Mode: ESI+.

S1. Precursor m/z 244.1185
70.0660[0.11] = C4H8N+, 84.0817[0.09] = C5H10N+, 86.0607[0.11] = C4H8NO+, 93.0705[0.08] = C7H9+, 97.0292[0.15] = C5H5O2+, 100.0764[0.49] = C5H10NO+, 112.0763[0.22] = C6H10NO+, 116.0711[0.10] = C5H10NO2+, 121.0654[1.00] = C8H9O+, 122.0687[0.10], 124.0763[0.59] = C7H10NO+, 166.0871[0.10] = C9H12NO2+ loss of C2H6O3, 196.0972[0.08] = C10H14NO3+ loss of CH4O2, 200.0705[0.09], 208.0972[0.14] = C11H14NO3+ loss of 2 H2O, 217.1104[0.11], 226.1080[0.17] = C11H16NO4+ loss of H2O, 244.1189[0.47] = C11H18NO5+ precursor
ID: Composition C11H18NO5+; not identified further. Estimated probability 0.99. Eluted at 2.4 min.

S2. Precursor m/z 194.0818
84.0816[0.39], 87.0448[0.11] = C4H7O2+, 89.0605[0.19] = C4H9O2+, 98.0608[0.33] = C5H8NO+ loss of C5H4O2, 107.0497[0.10] = C7H7O+ loss of C3H5NO2, 110.0607[0.10] = C6H8NO+ loss of C4H4O2, 112.0399[0.09] = C5H6NO2+ loss of C5H6O, 125.0714[0.11], 135.0447[0.27] = C8H7O2+ loss of C2H5NO, 136.0761[0.10] = C8H10NO+ loss of C2H2O2, 140.0347[0.20] = C6H6NO3+ loss of C4H6, 148.0762[0.21] = C9H10NO+ loss of CH2O2, 149.0598[0.09] = C9H9O2+ loss of CH3NO, 166.0867[0.14] = C9H12NO2+ loss of CO, 167.1185[0.11], 176.0710[0.42] = C10H10NO2+ loss of H2O, 177.1027[0.14], 194.0815[1.00] = C10H12NO3+ precursor
ID: Composition C10H12NO3+; not identified further. Estimated probability 1.00. Eluted at 2.9 min.

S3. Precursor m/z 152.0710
79.0550[0.11] = C6H7+ loss of C2H3NO2, 80.0502[0.11] = C5H6N+ loss of C3H4O2, 82.0659[0.46] = C5H8N+ loss of C3H2O2, 83.0499[0.55] = C5H7O+ loss of C3H3NO, 107.0498[0.27] = C7H7O+ loss of CH3NO, 107.0610[0.13], 108.0451[0.42] = C6H6NO+ loss of C2H4O, 110.0607[1.00] = C6H8NO+ loss of C2H2O, 111.0447[0.08] = C6H7O2+ loss of C2H3N, 111.0640[0.12], 124.0762[0.12] = C7H10NO+ loss of CO, 125.0603[0.09] = C7H9O2+ loss of HCN, 125.0713[0.44], 126.0555[0.18] = C6H8NO2+ loss of C2H2, 134.0606[0.11] = C8H8NO+ loss of H2O, 135.0555[0.13], 135.0919[0.19], 152.0708[0.58] = C8H10NO2+ precursor
ID: Composition C8H10NO2+; not identified further. Estimated probability 1.00. Eluted at 2.6 min.

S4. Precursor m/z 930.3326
69.0344[0.16] = C4H5O+, 81.0343[0.21] = C5H5O+, 85.0292[0.56] = C4H5O2+, 97.0291[0.25] = C5H5O2+, 99.0446[0.11] = C5H7O2+, 109.0292[0.60] = C6H5O2+, 127.0396[0.73] = C6H7O3+, 145.0504[0.27] = C6H9O4+, 163.0611[0.15] = C6H11O5+, 169.0495[0.05], 187.0607[1.00] = C8H11O5+, 188.0642[0.08], 205.0713[0.80] = C8H13O6+, 247.0816[0.14], 331.1023[0.10], 349.1141[0.28] = C14H21O10+, 367.1234[0.12] = C24H17NO3+•, 391.1238[0.10]
ID: Likely formula C34H56O28 ([M+NH4]+, ion C34H60NO28+). Likely class: Organooxygen compounds. Estimated probability 0.93. Eluted at 2.4 min.

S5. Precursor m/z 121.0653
53.0394[0.08] = C4H5+ loss of C4H4O, 65.0395[0.07] = C5H5+ loss of C3H4O, 66.0472[0.06], 67.0551[0.09] = C5H7+ loss of C3H2O, 76.0224[0.05], 79.0550[0.12] = C6H7+ loss of C2H2O, 80.0500[0.06], 91.0549[0.32] = C7H7+ loss of CH2O, 93.0454[0.11], 93.0706[0.52] = C7H9+ loss of CO, 94.0421[0.17] = C6H6O+•, 94.0659[0.40], 94.0739[0.08], 95.0499[0.08] = C6H7O+ loss of C2H2, 103.0549[0.38] = C8H7+ loss of H2O, 104.0583[0.08], 105.0705[0.22], 121.0655[1.00] = C8H9O+ precursor
ID: Composition C8H9O+; not identified further. Estimated probability 1.00. Eluted at 2.9 min.

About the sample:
Organism: Cyrtopodium glutiniferum
Instrument: Q Exactive Plus
Preparation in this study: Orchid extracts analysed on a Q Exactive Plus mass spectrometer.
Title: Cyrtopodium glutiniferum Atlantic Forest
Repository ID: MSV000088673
